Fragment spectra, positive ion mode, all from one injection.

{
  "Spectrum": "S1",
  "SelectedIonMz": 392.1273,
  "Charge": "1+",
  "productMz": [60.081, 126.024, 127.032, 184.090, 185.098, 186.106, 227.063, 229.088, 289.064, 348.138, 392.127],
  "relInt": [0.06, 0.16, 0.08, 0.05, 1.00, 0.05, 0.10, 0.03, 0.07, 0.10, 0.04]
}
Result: Best formula C18H21N3O5S as [M+H]+; not identified further. Retention 0.5 min.
Peak formulas, by exact mass: m/z 392.127 precursor | m/z 348.138 C17H22N3O3S+ (CO2 lost) | m/z 289.064 C14H13N2O3S+ (C4H9NO2 lost) | m/z 227.063 C13H11N2S+ (C5H11NO5 lost) | m/z 186.106 C8H16N3S+ | m/z 184.090 C8H14N3S+ | m/z 127.032 C5H7N2S+ | m/z 126.024 C5H6N2S+• | m/z 60.081 C3H10N+

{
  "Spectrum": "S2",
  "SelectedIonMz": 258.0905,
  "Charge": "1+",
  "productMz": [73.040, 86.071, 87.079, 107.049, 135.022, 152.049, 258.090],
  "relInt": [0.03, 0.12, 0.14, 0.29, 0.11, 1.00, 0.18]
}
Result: C10H16N3O3S+; most likely C10H15N3O3S as [M+H]+. No structure assigned. Likely class: Phenols. Estimated probability 0.79. Retention 0.4 min.
Possible structures for C10H15N3O3S [M+H]+ (probability): 0.18 N=C(N)NCCS(=O)(=O)Cc1ccc(O)cc1 (in silico) | 0.82 other
Peak formulas, by exact mass: m/z 258.090 precursor | m/z 152.049 C3H10N3O2S+ (C7H6O lost) | m/z 135.022 C3H7N2O2S+ (C7H9NO lost) | m/z 107.049 C7H7O+ (C3H9N3O2S lost) | m/z 86.071 C3H8N3+ (C7H8O3S lost)

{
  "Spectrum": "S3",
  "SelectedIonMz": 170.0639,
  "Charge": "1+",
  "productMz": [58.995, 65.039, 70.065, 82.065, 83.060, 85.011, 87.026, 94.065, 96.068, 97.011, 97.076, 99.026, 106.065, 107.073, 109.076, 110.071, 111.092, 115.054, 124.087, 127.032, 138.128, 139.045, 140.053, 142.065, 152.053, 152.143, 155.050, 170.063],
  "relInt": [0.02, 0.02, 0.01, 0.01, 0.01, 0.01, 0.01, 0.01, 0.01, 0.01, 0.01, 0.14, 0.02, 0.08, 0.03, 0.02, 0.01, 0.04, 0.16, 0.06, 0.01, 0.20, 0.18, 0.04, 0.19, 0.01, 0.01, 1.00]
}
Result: Composition C8H12NOS+; not identified further. Estimated probability 1.00. Retention 0.7 min.
Peak formulas, by exact mass: m/z 170.063 precursor | m/z 152.053 C8H10NS+ (H2O lost) | m/z 140.053 C7H10NS+ (CH2O lost) | m/z 139.045 C7H9NS+• | m/z 107.073 C7H9N+• | m/z 106.065 C7H8N+ (CH4OS lost) | m/z 99.026 C5H7S+ (C3H5NO lost) | m/z 70.065 C4H8N+ (C4H4OS lost) | m/z 65.039 C5H5+ (C3H7NOS lost) | m/z 58.995 C2H3S+ (C6H9NO lost)

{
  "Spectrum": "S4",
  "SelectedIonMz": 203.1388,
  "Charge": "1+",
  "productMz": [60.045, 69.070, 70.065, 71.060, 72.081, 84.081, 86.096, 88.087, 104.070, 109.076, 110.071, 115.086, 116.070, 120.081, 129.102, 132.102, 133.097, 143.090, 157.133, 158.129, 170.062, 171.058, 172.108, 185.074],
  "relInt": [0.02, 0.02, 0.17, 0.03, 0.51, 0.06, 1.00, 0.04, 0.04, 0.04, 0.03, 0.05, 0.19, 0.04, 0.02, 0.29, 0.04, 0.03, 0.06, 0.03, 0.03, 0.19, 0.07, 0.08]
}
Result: C9H19N2O3+; most likely C9H18N2O3 as [M+H]+. No structure assigned. Estimated probability 0.95. Retention 0.6 min.
Possible structures for C9H18N2O3 [M+H]+ (probability): 0.13 Ala-Ile, CCC(C)C(NC(=O)C(C)N)C(=O)O | 0.04 Ala-Leu, CC(C)CC(NC(=O)C(C)N)C(=O)O | 0.83 other
Peak formulas, by exact mass: m/z 157.133 C8H17N2O+ (CH2O2 lost) | m/z 132.102 C6H14NO2+ (C3H5NO lost) | m/z 120.081 C8H10N+ (CH9NO3 lost) | m/z 116.070 C5H10NO2+ (C4H9NO lost) | m/z 115.086 C5H11N2O+ (C4H8O2 lost) | m/z 86.096 C5H12N+ (C4H7NO3 lost) | m/z 84.081 C5H10N+ (C4H9NO3 lost) | m/z 72.081 C4H10N+ (C5H9NO3 lost) | m/z 70.065 C4H8N+ (C5H11NO3 lost)

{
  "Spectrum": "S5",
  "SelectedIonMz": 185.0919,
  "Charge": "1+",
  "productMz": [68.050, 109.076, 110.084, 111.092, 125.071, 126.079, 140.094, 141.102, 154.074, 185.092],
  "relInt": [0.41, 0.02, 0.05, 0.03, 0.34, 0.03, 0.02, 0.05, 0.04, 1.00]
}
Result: Composition C8H13N2O3+; not identified further. Estimated probability 0.99. Retention 0.3 min.
Possible structures for C8H12N2O3 [M+H]+ (probability): 0.13 COC(C(=O)[O-])c1cn(C)c[n+]1C | 0.87 other
Peak formulas, by exact mass: m/z 185.092 precursor | m/z 141.102 C7H13N2O+ (CO2 lost) | m/z 125.071 C6H9N2O+ (C2H4O2 lost) | m/z 111.092 C6H11N2+ (C2H2O3 lost) | m/z 109.076 C6H9N2+ (C2H4O3 lost) | m/z 68.050 C4H6N+ (C4H7NO3 lost)

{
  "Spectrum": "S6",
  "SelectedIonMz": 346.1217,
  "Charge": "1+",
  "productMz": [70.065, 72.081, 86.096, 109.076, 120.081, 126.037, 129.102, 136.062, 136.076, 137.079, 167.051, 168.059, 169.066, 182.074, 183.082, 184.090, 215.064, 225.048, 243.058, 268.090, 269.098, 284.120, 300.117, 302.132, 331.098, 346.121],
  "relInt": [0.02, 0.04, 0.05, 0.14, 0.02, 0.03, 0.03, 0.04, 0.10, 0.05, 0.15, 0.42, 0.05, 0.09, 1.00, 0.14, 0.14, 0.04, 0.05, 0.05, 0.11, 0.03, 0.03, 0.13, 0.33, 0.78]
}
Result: Level 4: C17H20N3O3S+. Retention 0.7 min.
Peak formulas, by exact mass: m/z 346.121 precursor | m/z 331.098 C16H17N3O3S+• | m/z 302.132 C16H20N3OS+ (CO2 lost) | m/z 269.098 C15H15N3S+• | m/z 268.090 C15H14N3S+ (C2H6O3 lost) | m/z 243.058 C13H11N2OS+ (C4H9NO2 lost) | m/z 225.048 C13H9N2S+ (C4H11NO3 lost) | m/z 215.064 C12H11N2S+ (C5H9NO3 lost) | m/z 184.090 C8H14N3S+ (C9H6O3 lost) | m/z 183.082 C8H13N3S+• | m/z 182.074 C8H12N3S+ (C9H8O3 lost) | m/z 168.059 C7H10N3S+ (C10H10O3 lost) | m/z 167.051 C7H9N3S+• | m/z 136.076 C8H10NO+ | m/z 109.076 C6H9N2+ | m/z 86.096 C5H12N+ | m/z 72.081 C4H10N+

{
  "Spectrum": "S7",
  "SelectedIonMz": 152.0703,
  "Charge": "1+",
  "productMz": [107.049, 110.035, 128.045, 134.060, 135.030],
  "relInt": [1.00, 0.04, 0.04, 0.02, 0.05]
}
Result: Composition C8H10NO2+; not identified further. Estimated probability 1.00. Retention 0.6 min.
Peak formulas, by exact mass: m/z 107.049 C7H7O+ (CH3NO lost)

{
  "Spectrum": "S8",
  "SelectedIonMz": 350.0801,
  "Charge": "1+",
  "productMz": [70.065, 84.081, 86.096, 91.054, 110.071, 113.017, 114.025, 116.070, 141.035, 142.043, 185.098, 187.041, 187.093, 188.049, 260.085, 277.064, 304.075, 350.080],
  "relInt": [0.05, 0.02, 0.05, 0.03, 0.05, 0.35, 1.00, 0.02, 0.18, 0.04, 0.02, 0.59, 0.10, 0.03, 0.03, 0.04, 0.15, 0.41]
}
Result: Best formula C15H15N3O5S as [M+H]+; not identified further. Retention 0.7 min.
Peak formulas, by exact mass: m/z 350.080 precursor | m/z 304.075 C14H14N3O3S+ (CH2O2 lost) | m/z 141.035 C5H7N3S+• | m/z 113.017 C4H5N2S+ | m/z 110.071 C5H8N3+ | m/z 70.065 C4H8N+

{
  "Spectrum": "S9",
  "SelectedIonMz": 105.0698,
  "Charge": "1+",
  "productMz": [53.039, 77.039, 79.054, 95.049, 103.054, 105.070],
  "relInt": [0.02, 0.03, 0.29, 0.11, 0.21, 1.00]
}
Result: Composition C8H9+; not identified further. Estimated probability 1.00. Retention 0.6 min.
Peak formulas, by exact mass: m/z 105.070 precursor | m/z 79.054 C6H7+ (C2H2 lost) | m/z 77.039 C6H5+ (C2H4 lost) | m/z 53.039 C4H5+ (C4H4 lost)

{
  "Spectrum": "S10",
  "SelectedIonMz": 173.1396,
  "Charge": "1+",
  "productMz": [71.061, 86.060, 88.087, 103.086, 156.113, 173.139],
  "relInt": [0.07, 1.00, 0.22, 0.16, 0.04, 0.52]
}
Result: C7H17N4O+; most likely C7H16N4O as [M+H]+. No structure assigned. Estimated probability 0.95. Retention 0.3 min.
Possible structures for C7H16N4O [M+H]+ (probability): 0.10 N-[2-[(N,N'-dimethylcarbamimidoyl)amino]ethyl]acetamide, CN=C(NC)NCCNC(C)=O | 0.90 other
Peak formulas, by exact mass: m/z 173.139 precursor | m/z 156.113 C7H14N3O+ (NH3 lost) | m/z 103.086 C4H11N2O+ (C3H6N2 lost) | m/z 88.087 C3H10N3+ (C4H7NO lost) | m/z 86.060 C4H8NO+ (C3H9N3 lost) | m/z 71.061 C3H7N2+ (C4H10N2O lost)

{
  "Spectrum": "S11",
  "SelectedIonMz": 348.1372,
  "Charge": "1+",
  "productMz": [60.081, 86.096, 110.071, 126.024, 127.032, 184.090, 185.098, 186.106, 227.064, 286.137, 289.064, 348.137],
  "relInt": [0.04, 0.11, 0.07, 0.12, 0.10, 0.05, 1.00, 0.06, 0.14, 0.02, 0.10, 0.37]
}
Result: Ion formula probably C17H22N3O3S+. Estimated probability 0.57. Retention 0.6 min.
Peak formulas, by exact mass: m/z 348.137 precursor | m/z 289.064 C14H13N2O3S+ (C3H9N lost) | m/z 227.064 C13H11N2S+ (C4H11NO3 lost) | m/z 186.106 C8H16N3S+ (C9H6O3 lost) | m/z 184.090 C8H14N3S+ (C9H8O3 lost) | m/z 127.032 C5H7N2S+ | m/z 126.024 C5H6N2S+• | m/z 110.071 C5H8N3+ | m/z 86.096 C5H12N+

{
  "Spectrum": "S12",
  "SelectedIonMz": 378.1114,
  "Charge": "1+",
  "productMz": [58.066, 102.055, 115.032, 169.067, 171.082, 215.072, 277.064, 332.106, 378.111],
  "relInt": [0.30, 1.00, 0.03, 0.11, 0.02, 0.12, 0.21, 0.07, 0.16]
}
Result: Level 4: C17H19N3O5S | [M+H]+. Retention 0.6 min.
Peak formulas, by exact mass: m/z 378.111 precursor | m/z 332.106 C16H18N3O3S+ (CH2O2 lost) | m/z 277.064 C13H13N2O3S+ (C4H7NO2 lost) | m/z 169.067 C7H11N3S+• | m/z 102.055 C4H8NO2+ | m/z 58.066 C3H8N+

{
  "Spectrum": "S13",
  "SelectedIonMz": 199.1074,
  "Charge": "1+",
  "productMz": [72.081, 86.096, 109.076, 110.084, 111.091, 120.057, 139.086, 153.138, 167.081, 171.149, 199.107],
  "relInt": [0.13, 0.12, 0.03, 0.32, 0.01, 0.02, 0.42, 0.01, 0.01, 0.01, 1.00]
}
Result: Composition C9H15N2O3+; not identified further. Estimated probability 1.00. Retention 0.7 min.
Peak formulas, by exact mass: m/z 199.107 precursor | m/z 139.086 C7H11N2O+ (C2H4O2 lost) | m/z 109.076 C6H9N2+ (C3H6O3 lost) | m/z 86.096 C5H12N+ (C4H3NO3 lost) | m/z 72.081 C4H10N+ (C5H5NO3 lost)

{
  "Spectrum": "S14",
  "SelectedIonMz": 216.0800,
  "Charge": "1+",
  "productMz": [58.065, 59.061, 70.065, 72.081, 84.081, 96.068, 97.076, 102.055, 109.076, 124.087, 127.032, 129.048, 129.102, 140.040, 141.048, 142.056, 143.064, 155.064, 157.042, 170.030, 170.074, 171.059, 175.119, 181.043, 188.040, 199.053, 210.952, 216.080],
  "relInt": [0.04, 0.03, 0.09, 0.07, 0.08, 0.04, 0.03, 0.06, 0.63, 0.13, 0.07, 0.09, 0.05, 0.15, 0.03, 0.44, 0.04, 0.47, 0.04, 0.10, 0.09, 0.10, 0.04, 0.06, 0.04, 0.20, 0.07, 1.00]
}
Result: C8H14N3O2S+; most likely C8H13N3O2S as [M+H]+. No structure assigned. Likely class: Carboxylic acids and derivatives. Estimated probability 0.92. Retention 0.4 min.
Possible structures for C8H13N3O2S [M+H]+ (probability): 0.09 CSc1ncn(C)c1CC(N)C(=O)O (in silico) | 0.08 CSc1ncc(CC(N)C(=O)O)n1C | 0.83 other
Peak formulas, by exact mass: m/z 216.080 precursor | m/z 199.053 C8H11N2O2S+ (NH3 lost) | m/z 181.043 C8H9N2OS+ (H2O + NH3 lost) | m/z 171.059 C7H11N2OS+ (CH3NO lost) | m/z 170.074 C7H12N3S+ (CH2O2 lost) | m/z 157.042 C6H9N2OS+ (C2H5NO lost) | m/z 155.064 C7H11N2S+ (CH3NO2 lost) | m/z 143.064 C6H11N2S+ (C2H3NO2 lost) | m/z 141.048 C6H9N2S+ (C2H5NO2 lost) | m/z 140.040 C6H8N2S+• | m/z 129.102 C6H13N2O+ (C2HNOS lost) | m/z 129.048 C5H9N2S+ (C3H5NO2 lost) | m/z 127.032 C5H7N2S+ (C3H7NO2 lost) | m/z 124.087 C6H10N3+ (C2H4O2S lost) | m/z 109.076 C6H9N2+ (C2H5NO2S lost) | m/z 102.055 C4H8NO2+ (C4H6N2S lost) | m/z 97.076 C5H9N2+ (C3H5NO2S lost) | m/z 84.081 C5H10N+ (C3H4N2O2S lost) | m/z 72.081 C4H10N+ (C4H4N2O2S lost) | m/z 70.065 C4H8N+ (C4H6N2O2S lost) | m/z 59.061 C2H7N2+ (C6H7NO2S lost) | m/z 58.065 C3H8N+ (C5H6N2O2S lost)

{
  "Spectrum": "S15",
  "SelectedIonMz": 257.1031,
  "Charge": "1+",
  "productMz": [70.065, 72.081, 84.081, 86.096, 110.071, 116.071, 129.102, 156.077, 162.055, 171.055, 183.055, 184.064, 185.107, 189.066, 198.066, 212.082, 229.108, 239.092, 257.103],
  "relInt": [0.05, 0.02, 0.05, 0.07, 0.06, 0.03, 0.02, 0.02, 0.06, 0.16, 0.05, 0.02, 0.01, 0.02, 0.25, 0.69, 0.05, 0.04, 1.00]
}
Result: Composition C13H13N4O2+; not identified further. Estimated probability 0.96. Retention 0.7 min.
Peak formulas, by exact mass: m/z 257.103 precursor | m/z 239.092 C13H11N4O+ (H2O lost) | m/z 229.108 C12H13N4O+ (CO lost) | m/z 212.082 C12H10N3O+ (CH3NO lost) | m/z 198.066 C11H8N3O+ (C2H5NO lost) | m/z 183.055 C11H7N2O+ (C2H6N2O lost) | m/z 171.055 C10H7N2O+ (C3H6N2O lost) | m/z 162.055 C9H8NO2+ (C4H5N3 lost) | m/z 110.071 C5H8N3+ (C8H5NO2 lost) | m/z 70.065 C4H8N+ (C9H5N3O2 lost)

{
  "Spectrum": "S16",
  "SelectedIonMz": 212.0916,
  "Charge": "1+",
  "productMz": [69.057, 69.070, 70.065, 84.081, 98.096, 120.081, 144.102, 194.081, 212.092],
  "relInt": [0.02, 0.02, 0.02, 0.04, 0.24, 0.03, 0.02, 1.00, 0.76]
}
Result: C10H14NO4+; most likely C10H13NO4 as [M+H]+. No structure assigned. Estimated probability 0.92. Retention 0.6 min.
Peak formulas, by exact mass: m/z 212.092 precursor | m/z 194.081 C10H12NO3+ (H2O lost) | m/z 98.096 C6H12N+ (C4H2O4 lost)

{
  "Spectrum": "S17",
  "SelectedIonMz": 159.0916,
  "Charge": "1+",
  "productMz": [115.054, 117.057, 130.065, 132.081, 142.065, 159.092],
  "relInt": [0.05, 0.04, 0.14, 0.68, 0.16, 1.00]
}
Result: C10H11N2+; most likely C10H10N2 as [M+H]+. No structure assigned. Estimated probability 0.81. Retention 0.5 min.
Possible structures for C10H10N2 [M+H]+ (probability): 0.15 1,2,3,4-tetrahydropyrrolo[2,3-b]indole, c1ccc2c3c([nH]c2c1)NCC3 | 0.85 other
Peak formulas, by exact mass: m/z 159.092 precursor | m/z 142.065 C10H8N+ (NH3 lost) | m/z 132.081 C9H10N+ (HCN lost) | m/z 130.065 C9H8N+ (CH3N lost) | m/z 115.054 C9H7+ (CH4N2 lost)

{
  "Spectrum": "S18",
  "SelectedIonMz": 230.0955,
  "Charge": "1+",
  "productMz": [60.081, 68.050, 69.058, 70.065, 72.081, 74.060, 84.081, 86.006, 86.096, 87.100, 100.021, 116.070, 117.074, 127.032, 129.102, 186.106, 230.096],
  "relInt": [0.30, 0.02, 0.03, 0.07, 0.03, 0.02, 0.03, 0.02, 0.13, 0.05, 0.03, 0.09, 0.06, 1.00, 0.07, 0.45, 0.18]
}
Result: Formula C9H15N3O2S, ion [M+H]+. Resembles Ergothioneine (C[N+](C)(C)C(Cc1c[nH]c(=S)[nH]1)C(=O)[O-]) but not peak for peak; possibly an isomer. Retention 0.6 min.
Peak formulas, by exact mass: m/z 230.096 precursor | m/z 186.106 C8H16N3S+ (CO2 lost) | m/z 127.032 C5H7N2S+ (C4H9NO2 lost) | m/z 100.021 C4H6NS+ (C5H10N2O2 lost) | m/z 86.006 C3H4NS+ (C6H12N2O2 lost) | m/z 68.050 C4H6N+ (C5H10N2O2S lost) | m/z 60.081 C3H10N+ (C6H6N2O2S lost)

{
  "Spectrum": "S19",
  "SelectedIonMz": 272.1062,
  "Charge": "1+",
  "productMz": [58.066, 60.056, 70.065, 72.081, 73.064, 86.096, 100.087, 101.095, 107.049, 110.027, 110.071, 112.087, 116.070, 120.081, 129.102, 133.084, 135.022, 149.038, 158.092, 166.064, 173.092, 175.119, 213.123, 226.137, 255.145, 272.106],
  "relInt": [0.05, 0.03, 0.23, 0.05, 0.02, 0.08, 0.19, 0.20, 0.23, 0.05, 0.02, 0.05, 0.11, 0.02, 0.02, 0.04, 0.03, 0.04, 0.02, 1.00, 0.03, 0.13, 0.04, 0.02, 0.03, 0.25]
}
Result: C11H18N3O3S+; most likely C11H17N3O3S as [M+H]+. No structure assigned. Likely class: Phenols. Estimated probability 0.96. Retention 0.5 min.
Peak formulas, by exact mass: m/z 272.106 precursor | m/z 213.123 C10H17N2O3+ (CHNS lost) | m/z 166.064 C4H12N3O2S+ (C7H6O lost) | m/z 116.070 C5H10NO2+ (C6H8N2OS lost) | m/z 112.087 C5H10N3+ (C6H8O3S lost) | m/z 110.027 C2H8NO2S+ (C9H10N2O lost) | m/z 107.049 C7H7O+ (C4H11N3O2S lost) | m/z 100.087 C4H10N3+ (C7H8O3S lost) | m/z 86.096 C5H12N+ (C6H6N2O3S lost) | m/z 72.081 C4H10N+ | m/z 70.065 C4H8N+ | m/z 58.066 C3H8N+

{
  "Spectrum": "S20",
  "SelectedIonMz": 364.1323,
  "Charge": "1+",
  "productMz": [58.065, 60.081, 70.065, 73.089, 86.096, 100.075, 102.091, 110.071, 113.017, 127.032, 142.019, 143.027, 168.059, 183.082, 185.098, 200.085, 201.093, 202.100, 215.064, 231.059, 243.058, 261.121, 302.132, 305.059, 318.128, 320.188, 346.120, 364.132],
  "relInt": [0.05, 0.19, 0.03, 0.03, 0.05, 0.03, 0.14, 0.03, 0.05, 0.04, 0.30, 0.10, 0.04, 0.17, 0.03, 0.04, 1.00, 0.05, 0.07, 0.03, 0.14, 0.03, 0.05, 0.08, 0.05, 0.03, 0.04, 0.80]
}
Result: Ion formula probably C17H22N3O4S+. Estimated probability 0.70. Retention 0.7 min.
Peak formulas, by exact mass: m/z 364.132 precursor | m/z 305.059 C14H13N2O4S+ (C3H9N lost) | m/z 302.132 C16H20N3OS+ (CH2O3 lost) | m/z 243.058 C13H11N2OS+ (C4H11NO3 lost) | m/z 215.064 C12H11N2S+ (C5H11NO4 lost) | m/z 202.100 C8H16N3OS+ (C9H6O3 lost) | m/z 183.082 C8H13N3S+• | m/z 168.059 C7H10N3S+ (C10H12O4 lost) | m/z 143.027 C5H7N2OS+ | m/z 142.019 C5H6N2OS+• | m/z 113.017 C4H5N2S+ | m/z 102.091 C5H12NO+ | m/z 86.096 C5H12N+ | m/z 60.081 C3H10N+ | m/z 58.065 C3H8N+

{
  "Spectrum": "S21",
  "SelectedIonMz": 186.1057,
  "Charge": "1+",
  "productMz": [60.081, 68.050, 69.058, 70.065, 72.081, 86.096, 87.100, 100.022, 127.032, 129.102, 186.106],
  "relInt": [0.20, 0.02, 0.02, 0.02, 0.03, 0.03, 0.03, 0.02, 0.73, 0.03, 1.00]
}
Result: Composition C8H16N3S+; not identified further. Possibly formed in the source. Estimated probability 1.00. Retention 0.6 min.
Peak formulas, by exact mass: m/z 186.106 precursor | m/z 127.032 C5H7N2S+ (C3H9N lost) | m/z 72.081 C4H10N+ (C4H6N2S lost) | m/z 60.081 C3H10N+ (C5H6N2S lost)

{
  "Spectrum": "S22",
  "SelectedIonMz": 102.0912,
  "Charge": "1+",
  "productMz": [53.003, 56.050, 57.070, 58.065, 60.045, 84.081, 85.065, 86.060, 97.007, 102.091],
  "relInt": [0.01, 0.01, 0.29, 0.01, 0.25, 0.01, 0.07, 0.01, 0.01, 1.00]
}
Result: Composition C5H12NO+; not identified further. Possibly formed in the source. Estimated probability 1.00. Retention 0.8 min.
Peak formulas, by exact mass: m/z 102.091 precursor | m/z 85.065 C5H9O+ (NH3 lost) | m/z 84.081 C5H10N+ (H2O lost) | m/z 60.045 C2H6NO+ (C3H6 lost) | m/z 57.070 C4H9+ (CH3NO lost)

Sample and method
Source given for the study: environmental samples
MS platform: Q Exactive
Study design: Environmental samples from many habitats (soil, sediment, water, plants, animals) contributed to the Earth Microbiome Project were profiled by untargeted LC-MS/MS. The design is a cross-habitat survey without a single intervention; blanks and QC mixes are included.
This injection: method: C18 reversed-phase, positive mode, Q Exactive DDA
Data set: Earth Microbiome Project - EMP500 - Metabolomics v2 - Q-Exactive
